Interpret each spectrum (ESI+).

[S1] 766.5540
766.556  299 "precursor"
749.530  348 "C40H78O10P+ (loss of NH3)"
731.516  175
713.507  134 "C40H74O8P+ (loss of 2 H2O + NH3)"
577.512  76
339.289  999 "C21H39O3+"
313.273  497 "C19H37O3+"
311.256  34
Annotation: Ion C40H81NO10P+, likely [M+NH4]+ of C40H77O10P; structure open. Class: Glycerophospholipids. Confidence 0.90. RT = 329 s

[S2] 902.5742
885.545  141 "C47H82O13P+ (loss of NH3)"
625.516  999
339.287  56 "C21H39O3+"
Annotation: Ion C47H85NO13P+, likely [M+NH4]+ of C47H81O13P; structure open. Class: Glycerophospholipids. Confidence 1.00. RT = 320 s

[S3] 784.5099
784.505  975 "precursor"
724.536  33
599.500  999 "C39H67O4+ (loss of C3H8NO6P)"
374.265  27
313.270  88
184.073  100
132.138  24
Annotation: phosphatidylserine; PS 36:4; C42H74NO10P; [M+H]+. Only the total of carbons and double bonds is known. RT = 319 s

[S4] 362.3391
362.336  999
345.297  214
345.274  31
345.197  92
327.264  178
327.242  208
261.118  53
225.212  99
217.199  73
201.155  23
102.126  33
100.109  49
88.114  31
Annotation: Unassigned. RT = 323 s

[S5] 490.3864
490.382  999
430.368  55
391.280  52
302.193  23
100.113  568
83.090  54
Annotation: Unassigned. RT = 357 s

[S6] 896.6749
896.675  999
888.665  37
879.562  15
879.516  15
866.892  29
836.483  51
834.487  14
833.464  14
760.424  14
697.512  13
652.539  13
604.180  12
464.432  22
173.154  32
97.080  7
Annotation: Not annotated. RT = 312 s

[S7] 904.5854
904.584  231 "precursor"
887.559  146 "C47H84O13P+ (loss of NH3)"
627.531  999
341.303  48 "C21H41O3+"
Annotation: Lipid: PI 38:4 (C47H83O13P, [M+NH4]+). RT = 353 s

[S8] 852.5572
835.528  124 "C43H80O13P+ (loss of NH3)"
765.433  23
575.499  999
Annotation: Ion C43H83NO13P+, likely [M+NH4]+ of C43H79O13P; structure open. Class: Glycerophospholipids. Confidence 0.97. RT = 310 s

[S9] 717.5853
717.585  999 "precursor"
710.576  18
709.583  117
699.563  159
666.484  33
650.508  45
542.493  20
537.505  30 "C38H65O+ (loss of C2H17N2O5P)"
526.516  21 "C33H68NO3+ (loss of C7H14NO3P)"
521.508  10
519.487  21
507.497  8
265.267  11
264.267  19 "C18H34N+"
184.073  359 "C5H15NO4P+"
124.999  8
Annotation: [M+H]+ of SM 35:1;O2, C40H81N2O6P (rule-based lipid annotation). Only the total of carbons and double bonds is known. RT = 355 s

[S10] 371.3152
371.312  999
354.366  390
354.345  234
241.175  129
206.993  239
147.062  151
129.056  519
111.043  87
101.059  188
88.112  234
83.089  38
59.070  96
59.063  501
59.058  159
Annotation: Unknown. RT = 318 s

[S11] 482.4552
465.441  39
464.444  999 "C30H58NO2+ (loss of H2O)"
447.405  35
446.436  99 "C30H56NO+ (loss of 2 H2O)"
441.289  90
434.436  55 "C29H56NO+ (loss of CH4O2)"
297.152  46
283.174  25
282.277  94 "C18H36NO+"
264.268  801 "C18H34N+"
252.267  94 "C17H34N+"
251.143  23
200.204  30
133.084  22
88.115  24
Annotation: Head-group and chain ions give ceramide: Cer 18:1;O2/12:0, C30H59NO3, [M+H]+. Double-bond positions are not determined. RT = 329 s

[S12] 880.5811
880.585  155 "precursor"
863.623  29
863.562  133 "C45H84O13P+ (loss of NH3)"
845.606  23
793.474  33
603.531  999 "C39H71O4+"
Annotation: Ion C45H87NO13P+, likely [M+NH4]+ of C45H83O13P; structure open. Class: Glycerophospholipids. Confidence 0.99. RT = 348 s

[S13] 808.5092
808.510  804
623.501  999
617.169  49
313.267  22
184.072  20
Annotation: PS 38:6, C44H74NO10P, [M+H]+; phosphatidylserine by its class-specific fragments. Sum composition; the individual chains are not resolved. RT = 311 s

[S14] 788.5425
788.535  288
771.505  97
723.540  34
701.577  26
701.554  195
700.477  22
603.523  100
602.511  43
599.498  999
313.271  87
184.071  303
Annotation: Lipid: PG 36:4 (C42H75O10P, [M+NH4]+). RT = 325 s

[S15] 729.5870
711.574  60
670.447  297
669.441  35
546.454  166
545.450  31
524.473  76
184.073  999 "C5H15NO4P+"
146.982  45
125.000  28
Annotation: [M+H]+ of SM 36:2;O2, C41H81N2O6P. Confidence 1.00. RT = 367 s

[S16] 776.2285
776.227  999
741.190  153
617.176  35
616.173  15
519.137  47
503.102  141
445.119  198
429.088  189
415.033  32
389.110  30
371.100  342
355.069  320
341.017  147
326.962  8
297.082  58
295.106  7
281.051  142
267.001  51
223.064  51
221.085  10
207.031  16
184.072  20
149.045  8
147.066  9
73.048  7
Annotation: No confident match or formula. RT = 327 s

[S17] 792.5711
775.542  101 "C42H80O10P+ (loss of NH3)"
603.530  999
184.072  91
Annotation: Fragments are those of a phosphatidylglycerol (or its isomer BMP). Mass fits PG 36:2, C42H79O10P, as [M+NH4]+. Sum composition; the individual chains are not resolved. RT = 358 s

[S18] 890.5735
890.570  166 "precursor"
873.543  161 "C46H82O13P+ (loss of NH3)"
613.515  999
327.288  53 "C20H39O3+"
Annotation: Ion C46H85NO13P+, likely [M+NH4]+ of C46H81O13P; structure open. Confidence 0.99. RT = 330 s

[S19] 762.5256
762.520  704 "precursor"
704.516  65
621.484  177 "C34H70O7P+ (loss of C6H7NO3)"
615.182  30
577.516  999 "C37H69O4+ (loss of C3H8NO6P)"
184.074  75
Annotation: PS 34:1, C40H76NO10P, [M+H]+; phosphatidylserine by its class-specific fragments. RT = 348 s

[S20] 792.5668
792.572  275 "precursor"
775.544  218 "C42H80O10P+ (loss of NH3)"
757.532  44 "C42H78O9P+ (loss of H2O + NH3)"
705.519  530
704.512  81
603.531  44
339.289  999 "C21H39O3+"
184.074  65 "C5H15NO4P+"
Annotation: Ion C42H83NO10P+, likely [M+NH4]+ of C42H79O10P; structure open. Class: Glycerophospholipids. Confidence 0.93. RT = 334 s

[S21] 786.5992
786.596  999 "precursor"
726.502  8
701.497  5
645.503  8
601.512  137
600.491  5
599.492  6
184.073  147 "C5H15NO4P+"
Annotation: [M+H]+ of PC 36:2, C44H84NO8P (rule-based lipid annotation). RT = 328 s

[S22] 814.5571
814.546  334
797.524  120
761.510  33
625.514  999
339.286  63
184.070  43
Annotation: PG 38:5, C44H77O10P, [M+NH4]+; phosphatidylglycerol (or its isomer BMP) by its class-specific fragments. RT = 330 s

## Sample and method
Sample origin: Homo sapiens
Material: postmortem serum
Clinical group: control (non-SIDS death)
Method: positive mode
Title: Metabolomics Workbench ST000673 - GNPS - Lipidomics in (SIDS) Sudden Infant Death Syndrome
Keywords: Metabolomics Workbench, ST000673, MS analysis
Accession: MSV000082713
